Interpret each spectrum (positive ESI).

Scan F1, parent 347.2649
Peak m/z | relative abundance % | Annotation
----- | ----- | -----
86.0963 | 100 | C5H12N+
185.1284 | 65 | C9H17N2O2+
157.1333 | 62 | C8H17N2O+
72.0807 | 21 | C4H10N+
302.2066 | 10 | C14H28N3O4+
143.1178 | 8 | C7H15N2O+
118.0864 | 5 | C5H12NO2+
215.1036 | 5 | 
The ion is C16H35N4O4+. Confidence 0.95. Eluted at 3.7 min.

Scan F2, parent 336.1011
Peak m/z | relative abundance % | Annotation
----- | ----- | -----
148.0755 | 100 | C9H10NO+
189.0328 | 91 | 
190.0321 | 65 | C10H8NOS+
143.0272 | 57 | C5H7N2OS+
86.0057 | 47 | C3H4NS+
174.0784 | 43 | C10H10N2O+•
336.1004 | 36 | C15H18N3O4S+ (precursor)
146.0600 | 29 | C9H8NO+
72.0806 | 25 | C4H10N+
100.0214 | 23 | C4H6NS+
203.0482 | 23 | C7H11N2O3S+
70.0651 | 21 | C4H8N+
134.0598 | 20 | C8H8NO+
86.0962 | 15 | C5H12N+
206.1170 | 14 | C12H16NO2+
107.0491 | 12 | C7H7O+
116.0163 | 11 | C4H6NOS+
216.0476 | 11 | C12H10NOS+
Likely formula C15H17N3O4S ([M+H]+, ion C15H18N3O4S+). Confidence 0.94. Eluted at 3.4 min.
Chance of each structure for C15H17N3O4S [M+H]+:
23% O=C(O)CNC(=O)C1CSC(Cc2c[nH]c3ccc(O)cc23)N1 (in silico)
77% something else

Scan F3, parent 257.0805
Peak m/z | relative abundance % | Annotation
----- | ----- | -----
107.0490 | 100 | C7H7O+
131.0491 | 41 | C9H7O+
163.0389 | 28 | C9H7O3+
257.0804 | 25 | C15H13O4+ (precursor)
93.0334 | 22 | C6H5O+
239.0697 | 7 | C15H11O3+
211.0753 | 6 | C14H11O2+
121.0283 | 5 | C7H5O2+
65.0387 | 5 | C5H5+
165.0699 | 4 | C13H9+
Likely formula C15H12O4 ([M+H]+, ion C15H13O4+). Confidence 0.85. Eluted at 4.7 min.
Chance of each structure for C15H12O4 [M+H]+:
6% 2-(4-hydroxyphenyl)-2H-chromene-5,7-diol, Oc1ccc(C2C=Cc3c(O)cc(O)cc3O2)cc1 (in silico)
4% 3-(4-hydroxyphenyl)-4H-chromene-5,7-diol, Oc1ccc(C2=COc3cc(O)cc(O)c3C2)cc1
90% something else

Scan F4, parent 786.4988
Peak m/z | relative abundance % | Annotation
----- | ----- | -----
439.3564 | 100 | C30H47O2+
457.3680 | 92 | C30H49O3+
85.0284 | 84 | C4H5O2+
97.0282 | 61 | C5H5O2+
95.0853 | 59 | C7H11+
421.3452 | 44 | C30H45O+
73.0282 | 43 | C3H5O2+
119.0853 | 43 | C9H11+
109.1010 | 39 | C8H13+
107.0854 | 39 | C8H11+
133.1010 | 38 | C10H13+
69.0335 | 36 | C4H5O+
121.1011 | 32 | C9H13+
201.1640 | 32 | C15H21+
81.0699 | 32 | C6H9+
159.1167 | 31 | C12H15+
57.0336 | 27 | C3H5O+
207.1745 | 27 | C14H23O+
Likely formula C41H68O13 ([M+NH4]+, ion C41H72NO13+). Likely class: Prenol lipids. Confidence 0.97. Eluted at 5.7 min.

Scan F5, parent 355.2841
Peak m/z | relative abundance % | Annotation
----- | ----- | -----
103.0752 | 100 | C5H11O2+
81.0697 | 67 | C6H9+
67.0541 | 61 | C5H7+
95.0854 | 59 | C7H11+
69.0698 | 58 | C5H9+
55.0544 | 48 | C4H7+
355.2827 | 44 | C21H39O4+ (precursor)
263.2370 | 41 | C18H31O+
83.0854 | 37 | C6H11+
59.0492 | 35 | C3H7O+
337.2718 | 34 | 
121.1010 | 28 | C9H13+
109.1010 | 23 | C8H13+
123.1166 | 21 | C9H15+
107.0852 | 20 | C8H11+
93.0698 | 20 | C7H9+
97.1008 | 18 | C7H13+
105.0698 | 15 | C8H9+
Likely formula C21H38O4 ([M+H]+, ion C21H39O4+). Confidence 0.91. Eluted at 7.1 min.

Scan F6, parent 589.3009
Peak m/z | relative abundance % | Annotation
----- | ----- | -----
180.1017 | 100 | C10H14NO2+
301.1542 | 63 | C17H21N2O3+
343.1646 | 38 | C19H23N2O4+
466.2325 | 20 | C26H32N3O5+
122.0598 | 19 | C7H8NO+
164.0703 | 13 | C9H10NO2+
136.0757 | 11 | C8H10NO+
120.0803 | 10 | C8H10N+
589.3011 | 9 | C33H41N4O6+ (precursor)
138.0913 | 7 | C8H12NO+
91.0627 | 6 | 
94.0649 | 6 | C6H8N+
344.1699 | 5 | 
358.1858 | 5 | 
211.1231 | 5 | C14H15N2+
387.3557 | 5 | 
199.9111 | 4 | 
Likely formula C33H40N4O6 ([M+H]+, ion C33H41N4O6+). Confidence 0.94. Eluted at 6.1 min.
Chance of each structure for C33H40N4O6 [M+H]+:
23% C=CC1=C(C)C(Cc2[nH]c(Cc3[nH]c(CC4NC(=O)C(C)=C4C=C)c(C)c3CCC(=O)O)c(CCC(=O)O)c2C)NC1=O
3% CCC1=C(C)C(=O)NC1=Cc1[nH]c(Cc2[nH]c(C=C3NC(=O)C(C)=C3CC)c(C)c2CCC(=O)O)c(CCC(=O)O)c1C
3% C=CC1=C(C)C(Cc2[nH]c(Cc3[nH]c(CC4NC(=O)C(C=C)=C4C)c(C)c3CCC(=O)O)c(CCC(=O)O)c2C)NC1=O (in silico)
71% something else

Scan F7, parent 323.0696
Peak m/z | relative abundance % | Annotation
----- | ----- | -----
132.0112 | 100 | C4H6NO2S+
188.0160 | 61 | C10H6NOS+
86.0058 | 58 | C3H4NS+
323.0693 | 42 | C14H15N2O5S+ (precursor)
192.0651 | 29 | C10H10NO3+
160.0214 | 22 | C9H6NS+
164.0706 | 21 | C9H10NO2+
146.0603 | 16 | C9H8NO+
84.0808 | 14 | C5H10N+
100.0213 | 13 | C4H6NS+
146.0270 | 13 | C5H8NO2S+
190.0727 | 11 | C10H10N2O2+•
174.0540 | 11 | C10H8NO2+
132.0443 | 10 | C8H6NO+
70.0650 | 10 | C4H8N+
60.0559 | 10 | 
315.9438 | 8 | 
190.0328 | 7 | C10H8NOS+
The ion is C14H15N2O5S+. Confidence 0.91. Eluted at 3.0 min.

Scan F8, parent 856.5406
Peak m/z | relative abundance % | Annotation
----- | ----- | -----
205.0705 | 100 | C8H13O6+
109.0284 | 43 | C6H5O2+
127.0385 | 32 | C6H7O3+
85.0284 | 28 | C4H5O2+
97.0284 | 21 | C5H5O2+
91.0693 | 16 | 
69.0335 | 12 | C4H5O+
70.0651 | 12 | 
187.0597 | 12 | C8H11O5+
169.0496 | 9 | C8H9O4+
145.0493 | 8 | C6H9O4+
86.0961 | 6 | 
Likely formula C45H74O14 ([M+NH4]+, ion C45H78NO14+). Confidence 0.95. Eluted at 5.9 min.

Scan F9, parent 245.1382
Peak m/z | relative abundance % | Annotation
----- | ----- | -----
121.1010 | 100 | C9H13+
163.1116 | 24 | C11H15O+
191.1063 | 20 | C12H15O2+
227.1271 | 19 | C12H19O4+
181.1222 | 14 | C11H17O2+
93.0699 | 9 | C7H9+
209.1167 | 8 | C12H17O3+
119.0853 | 8 | C9H11+
135.1166 | 7 | C10H15+
79.0541 | 7 | C6H7+
145.1009 | 7 | C11H13+
149.0960 | 7 | C10H13O+
131.0855 | 6 | 
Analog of Hydroxysebacic acid (O=C(O)CCCCCCC(O)CC(=O)O); mass difference +26.0157, +C2H2. Formula C12H20O5, [M+H]+. The link is tentative. Eluted at 4.0 min.

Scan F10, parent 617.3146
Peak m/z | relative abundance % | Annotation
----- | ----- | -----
84.0807 | 100 | C5H10N+
129.1021 | 87 | C6H13N2O+
617.3114 | 82 | C26H45N6O11+ (precursor)
70.0650 | 73 | C4H8N+
102.0548 | 72 | C4H8NO2+
86.0963 | 59 | C5H12N+
84.0444 | 47 | C4H6NO+
114.0551 | 29 | C5H8NO2+
130.0855 | 25 | C6H12NO2+
147.1132 | 22 | C6H15N2O2+
86.0602 | 21 | C4H8NO+
126.0915 | 19 | C7H12NO+
358.1260 | 12 | C16H22O9+•
240.1344 | 12 | C11H18N3O3+
245.0775 | 10 | 
243.0968 | 9 | C10H15N2O5+
227.0667 | 9 | 
56.0498 | 9 | C3H6N+
Likely formula C26H44N6O11 ([M+H]+, ion C26H45N6O11+). Likely class: Polypeptides. Confidence 0.92. Eluted at 3.4 min.
Chance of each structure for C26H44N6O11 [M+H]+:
17% CCC(C)C(NC(=O)C(CC(=O)O)NC(=O)C(CCC(=O)O)NC(=O)C(C)NC(C)=O)C(=O)NC(CCCCN)C(=O)O (in silico)
83% something else

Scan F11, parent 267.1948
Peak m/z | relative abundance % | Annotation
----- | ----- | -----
203.1794 | 100 | C15H23+
119.0853 | 88 | C9H11+
133.1010 | 81 | C10H13+
79.0541 | 40 | C6H7+
69.0698 | 38 | C5H9+
67.0542 | 33 | C5H7+
105.0699 | 31 | C8H9+
93.0698 | 27 | C7H9+
165.0911 | 24 | C10H13O2+
81.0696 | 23 | C6H9+
147.1167 | 21 | C11H15+
249.1851 | 19 | C16H25O2+
137.0599 | 18 | C8H9O2+
117.0698 | 16 | C9H9+
81.0337 | 16 | C5H5O+
91.0663 | 15 | 
109.1014 | 14 | C8H13+
231.1735 | 13 | C16H23O+
The ion is C16H27O3+. Confidence 0.99. Eluted at 7.1 min.

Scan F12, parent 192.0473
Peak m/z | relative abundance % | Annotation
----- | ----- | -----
192.0476 | 100 | C10H10NOS+ (precursor)
177.0245 | 33 | C9H7NOS+•
91.0617 | 14 | 
119.0491 | 12 | C8H7O+
174.0367 | 11 | C10H8NS+
145.0517 | 9 | C9H7NO+•
146.0601 | 9 | C9H8NO+
159.1538 | 6 | 
130.0648 | 6 | C9H8N+
145.0819 | 6 | 
The ion is C10H10NOS+. Confidence 0.99. Eluted at 4.9 min.

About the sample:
Source: Mus musculus
Mass spectrometer: Q Exactive
Preparation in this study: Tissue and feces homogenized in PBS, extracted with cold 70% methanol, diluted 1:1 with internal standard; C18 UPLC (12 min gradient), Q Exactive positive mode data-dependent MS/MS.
Material: cecum
Extract: 70% methanol
Genotype: Baat knockout
Project: BAAT knockout mouse metabolome
